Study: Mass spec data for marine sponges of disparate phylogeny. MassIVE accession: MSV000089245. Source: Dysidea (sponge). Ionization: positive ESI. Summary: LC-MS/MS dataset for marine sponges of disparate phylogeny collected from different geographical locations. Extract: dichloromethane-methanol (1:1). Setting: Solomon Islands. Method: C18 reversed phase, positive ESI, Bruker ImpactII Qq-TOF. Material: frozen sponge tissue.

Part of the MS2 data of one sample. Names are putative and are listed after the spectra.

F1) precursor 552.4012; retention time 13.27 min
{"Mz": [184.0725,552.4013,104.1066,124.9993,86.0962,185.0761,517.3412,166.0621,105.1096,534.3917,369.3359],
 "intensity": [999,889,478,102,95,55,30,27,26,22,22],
 "annotation": ["C5H15NO4P+","C28H59NO7P+ precursor","C5H14NO+","C2H6O4P+","C5H12N+","","","","","",""]}
F2) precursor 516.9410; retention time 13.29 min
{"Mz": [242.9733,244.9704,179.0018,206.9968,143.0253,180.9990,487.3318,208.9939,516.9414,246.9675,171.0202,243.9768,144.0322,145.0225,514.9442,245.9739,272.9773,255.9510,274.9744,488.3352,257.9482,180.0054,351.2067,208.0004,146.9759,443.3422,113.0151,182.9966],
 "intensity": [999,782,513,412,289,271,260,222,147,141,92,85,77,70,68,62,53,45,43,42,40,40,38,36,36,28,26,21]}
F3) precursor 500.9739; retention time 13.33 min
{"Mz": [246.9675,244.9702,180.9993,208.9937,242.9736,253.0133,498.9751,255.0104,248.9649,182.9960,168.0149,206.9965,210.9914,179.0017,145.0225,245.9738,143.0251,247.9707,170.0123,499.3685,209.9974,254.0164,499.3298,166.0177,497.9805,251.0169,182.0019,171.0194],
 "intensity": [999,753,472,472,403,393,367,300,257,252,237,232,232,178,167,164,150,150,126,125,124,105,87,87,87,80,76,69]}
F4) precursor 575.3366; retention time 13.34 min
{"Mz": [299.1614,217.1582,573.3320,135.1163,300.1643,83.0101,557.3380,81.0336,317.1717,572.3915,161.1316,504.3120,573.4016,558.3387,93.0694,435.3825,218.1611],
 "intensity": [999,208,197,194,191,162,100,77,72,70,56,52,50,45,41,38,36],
 "annotation": ["C17H24NaO3+","C15H21O+","","","","C2H4NaO2+","","C5H5O+","C17H26NaO4+","","C12H17+","","","","C7H9+","",""]}
F5) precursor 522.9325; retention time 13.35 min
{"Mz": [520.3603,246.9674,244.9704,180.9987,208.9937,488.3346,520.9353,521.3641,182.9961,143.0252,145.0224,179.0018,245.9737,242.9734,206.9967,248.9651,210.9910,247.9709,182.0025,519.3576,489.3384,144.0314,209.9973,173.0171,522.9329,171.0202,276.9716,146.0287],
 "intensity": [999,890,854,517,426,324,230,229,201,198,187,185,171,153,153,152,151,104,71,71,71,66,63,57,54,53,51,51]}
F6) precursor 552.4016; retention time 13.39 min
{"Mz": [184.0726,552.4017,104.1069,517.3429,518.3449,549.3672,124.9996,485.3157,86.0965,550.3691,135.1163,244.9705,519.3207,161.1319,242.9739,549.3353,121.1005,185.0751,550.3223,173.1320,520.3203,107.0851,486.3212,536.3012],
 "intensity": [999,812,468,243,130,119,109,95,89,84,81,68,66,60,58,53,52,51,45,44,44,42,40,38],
 "annotation": ["C5H15NO4P+","C28H59NO7P+ precursor","C5H14NO+","","","","C2H6O4P+","","C5H12N+","","","","","C12H17+","","","","","","C13H17+","","C8H11+","",""]}
F7) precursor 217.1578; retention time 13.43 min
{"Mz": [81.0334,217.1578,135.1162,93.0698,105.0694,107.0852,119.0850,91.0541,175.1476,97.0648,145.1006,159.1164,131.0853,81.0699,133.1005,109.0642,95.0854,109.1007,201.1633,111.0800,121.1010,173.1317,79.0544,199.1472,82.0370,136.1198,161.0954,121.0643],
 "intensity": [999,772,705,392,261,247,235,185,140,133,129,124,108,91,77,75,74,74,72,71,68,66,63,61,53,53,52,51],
 "annotation": ["C5H5O+","C15H21O+ precursor","","C7H9+","C8H9+","C8H11+","C9H11+","C7H7+","C13H19+","C6H9O+","C11H13+","C12H15+","C10H11+","C6H9+","C10H13+","C7H9O+","C7H11+","C8H13+","","C7H11O+","","C13H17+","C6H7+","C15H19+","","","C11H13O+","C8H9O+"]}
F8) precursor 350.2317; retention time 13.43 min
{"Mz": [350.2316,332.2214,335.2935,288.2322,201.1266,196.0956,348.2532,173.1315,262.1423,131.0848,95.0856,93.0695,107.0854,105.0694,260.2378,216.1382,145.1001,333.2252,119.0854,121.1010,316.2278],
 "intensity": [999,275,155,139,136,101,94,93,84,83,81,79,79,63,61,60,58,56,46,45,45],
 "annotation": ["C20H32NO4+ precursor","C20H30NO3+","","C19H30NO+","C14H17O+","","","C13H17+","","C10H11+","C7H11+","C7H9+","C8H11+","C8H9+","C18H30N+","C14H18NO+","","","C9H11+","",""]}
F9) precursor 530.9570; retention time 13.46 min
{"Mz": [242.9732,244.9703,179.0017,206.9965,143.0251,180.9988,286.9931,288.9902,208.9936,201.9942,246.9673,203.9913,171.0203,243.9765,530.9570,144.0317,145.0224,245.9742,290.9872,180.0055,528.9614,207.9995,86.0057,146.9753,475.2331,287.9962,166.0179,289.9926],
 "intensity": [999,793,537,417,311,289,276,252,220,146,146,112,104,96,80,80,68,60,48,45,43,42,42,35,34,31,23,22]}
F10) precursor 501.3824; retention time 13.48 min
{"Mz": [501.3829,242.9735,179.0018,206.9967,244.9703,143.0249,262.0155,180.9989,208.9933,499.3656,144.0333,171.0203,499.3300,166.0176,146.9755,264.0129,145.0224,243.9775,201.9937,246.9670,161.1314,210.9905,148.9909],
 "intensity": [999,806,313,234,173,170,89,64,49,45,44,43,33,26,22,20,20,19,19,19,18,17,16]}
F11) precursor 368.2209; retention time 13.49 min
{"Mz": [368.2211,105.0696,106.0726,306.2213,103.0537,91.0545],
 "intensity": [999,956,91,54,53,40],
 "annotation": ["C23H30NO3+ precursor","C8H9+","","C22H28N+","C8H7+","C7H7+"]}
F12) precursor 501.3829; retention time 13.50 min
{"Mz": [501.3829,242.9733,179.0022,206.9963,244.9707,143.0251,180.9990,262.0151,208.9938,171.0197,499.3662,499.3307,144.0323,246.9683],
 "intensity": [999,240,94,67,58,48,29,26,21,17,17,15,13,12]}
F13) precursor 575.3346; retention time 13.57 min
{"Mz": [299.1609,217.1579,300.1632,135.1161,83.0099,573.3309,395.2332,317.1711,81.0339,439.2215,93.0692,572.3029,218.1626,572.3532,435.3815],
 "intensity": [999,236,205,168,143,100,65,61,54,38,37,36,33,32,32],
 "annotation": ["C17H24NaO3+","C15H21O+","","","C2H4NaO2+","","C27H32NaO+","C17H26NaO4+","C5H5O+","","","","","",""]}
F14) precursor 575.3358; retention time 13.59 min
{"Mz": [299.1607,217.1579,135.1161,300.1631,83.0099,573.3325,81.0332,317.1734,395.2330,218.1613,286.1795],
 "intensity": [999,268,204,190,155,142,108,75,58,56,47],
 "annotation": ["C17H24NaO3+","C15H21O+","","","C2H4NaO2+","","C5H5O+","","C27H32NaO+","",""]}
F15) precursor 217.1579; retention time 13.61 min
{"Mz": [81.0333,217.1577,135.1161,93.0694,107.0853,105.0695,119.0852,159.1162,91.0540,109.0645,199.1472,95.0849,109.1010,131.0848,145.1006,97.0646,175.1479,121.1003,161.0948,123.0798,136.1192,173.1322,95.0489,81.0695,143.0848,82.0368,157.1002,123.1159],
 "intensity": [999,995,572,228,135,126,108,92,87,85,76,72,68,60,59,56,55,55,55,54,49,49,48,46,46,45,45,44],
 "annotation": ["C5H5O+","C15H21O+ precursor","","C7H9+","C8H11+","C8H9+","C9H11+","C12H15+","C7H7+","C7H9O+","C15H19+","C7H11+","C8H13+","C10H11+","C11H13+","C6H9O+","C13H19+","","","C8H11O+","","C13H17+","C6H7O+","C6H9+","C11H11+","","C12H13+","C9H15+"]}
F16) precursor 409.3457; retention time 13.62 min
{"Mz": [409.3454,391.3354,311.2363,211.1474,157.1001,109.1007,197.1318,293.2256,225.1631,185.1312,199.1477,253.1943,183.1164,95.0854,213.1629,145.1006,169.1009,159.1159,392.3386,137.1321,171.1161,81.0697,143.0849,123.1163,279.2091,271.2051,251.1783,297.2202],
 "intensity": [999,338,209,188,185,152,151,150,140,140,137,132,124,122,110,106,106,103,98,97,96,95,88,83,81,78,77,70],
 "annotation": ["C29H45O+ precursor","C29H43+","C22H31O+","C16H19+","","C8H13+","C15H17+","C22H29+","C17H21+","","C15H19+","C19H25+","C14H15+","C7H11+","C16H21+","C11H13+","C13H13+","C12H15+","","C10H17+","C13H15+","C6H9+","C11H11+","C9H15+","","C19H27O+","C19H23+","C21H29O+"]}
F17) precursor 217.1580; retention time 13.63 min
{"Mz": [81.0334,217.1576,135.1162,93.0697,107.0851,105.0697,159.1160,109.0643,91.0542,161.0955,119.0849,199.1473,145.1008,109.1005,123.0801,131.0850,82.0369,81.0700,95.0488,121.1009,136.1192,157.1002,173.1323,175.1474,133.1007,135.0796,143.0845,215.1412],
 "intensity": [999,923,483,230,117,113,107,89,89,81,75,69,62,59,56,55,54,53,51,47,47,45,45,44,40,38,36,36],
 "annotation": ["C5H5O+","C15H21O+ precursor","","C7H9+","C8H11+","C8H9+","C12H15+","C7H9O+","C7H7+","C11H13O+","C9H11+","C15H19+","C11H13+","C8H13+","C8H11O+","C10H11+","","C6H9+","C6H7O+","","","C12H13+","C13H17+","C13H19+","C10H13+","","",""]}
F18) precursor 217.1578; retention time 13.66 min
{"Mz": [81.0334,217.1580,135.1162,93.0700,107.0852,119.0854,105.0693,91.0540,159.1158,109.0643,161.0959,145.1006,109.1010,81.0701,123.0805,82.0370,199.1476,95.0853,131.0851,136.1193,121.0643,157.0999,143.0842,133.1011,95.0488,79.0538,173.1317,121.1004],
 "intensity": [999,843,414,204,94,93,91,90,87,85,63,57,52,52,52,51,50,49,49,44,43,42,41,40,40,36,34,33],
 "annotation": ["C5H5O+","C15H21O+ precursor","","C7H9+","C8H11+","C9H11+","C8H9+","C7H7+","C12H15+","C7H9O+","C11H13O+","C11H13+","C8H13+","C6H9+","C8H11O+","","C15H19+","C7H11+","C10H11+","","C8H9O+","","","","","","",""]}
F19) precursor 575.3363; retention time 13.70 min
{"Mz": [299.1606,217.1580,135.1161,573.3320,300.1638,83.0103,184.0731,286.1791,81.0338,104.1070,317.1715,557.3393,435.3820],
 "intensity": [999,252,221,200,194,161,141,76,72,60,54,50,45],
 "annotation": ["C17H24NaO3+","C15H21O+","","","","C2H4NaO2+","C9H12O4+•","","C5H5O+","","C17H26NaO4+","",""]}
F20) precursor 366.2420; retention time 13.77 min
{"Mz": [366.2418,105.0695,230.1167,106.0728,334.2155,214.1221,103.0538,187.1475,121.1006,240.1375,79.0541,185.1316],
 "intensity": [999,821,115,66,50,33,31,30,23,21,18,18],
 "annotation": ["C24H32NO2+ precursor","C8H9+","C14H16NO2+","","C23H28NO+","C14H16NO+","","","","","",""]}
F21) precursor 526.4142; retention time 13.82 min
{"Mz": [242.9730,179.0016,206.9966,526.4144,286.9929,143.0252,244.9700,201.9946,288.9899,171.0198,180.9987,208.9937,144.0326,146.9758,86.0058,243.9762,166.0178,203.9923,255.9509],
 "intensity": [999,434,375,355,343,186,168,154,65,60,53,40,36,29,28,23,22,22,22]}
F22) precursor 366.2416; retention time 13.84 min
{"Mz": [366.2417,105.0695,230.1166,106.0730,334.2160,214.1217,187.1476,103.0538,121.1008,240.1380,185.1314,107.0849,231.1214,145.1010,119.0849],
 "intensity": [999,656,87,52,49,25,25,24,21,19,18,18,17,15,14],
 "annotation": ["C24H32NO2+ precursor","C8H9+","C14H16NO2+","","C23H28NO+","","","","","","","","","",""]}

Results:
F1 (552.4012): LPC 20:0, C28H58NO7P, [M+H]+; lysophosphatidylcholine by its class-specific fragments. The spectrum gives chain length, not branching or attachment site.
F2 (516.9410): Unassigned.
F3 (500.9739): Not annotated.
F4 (575.3366): The ion is C34H48NaO6+.
F5 (522.9325): No confident match or formula.
F6 (552.4016): [M+H]+ of LPC 20:0, C28H58NO7P (rule-based lipid annotation). Branching and the place of the chain on the backbone are not determined.
F7 (217.1578): The ion is C15H21O+.
F8 (350.2317): The ion is C20H32NO4+.
F9 (530.9570): No annotation.
F10 (501.3824): Unknown.
F11 (368.2209): The ion is C23H30NO3+. Class: Prenol lipids.
F12 (501.3829): Not annotated.
F13 (575.3346): The ion is C34H48NaO6+.
F14 (575.3358): The ion is C34H48NaO6+.
F15 (217.1579): The ion is C15H21O+.
F16 (409.3457): Tentative composition C29H45O+.
F17 (217.1580): The ion is C15H21O+.
F18 (217.1578): The ion is C15H21O+.
F19 (575.3363): The ion is C34H48NaO6+.
F20 (366.2420): The ion is C24H32NO2+.
F21 (526.4142): No confident match or formula.
F22 (366.2416): The ion is C24H32NO2+.
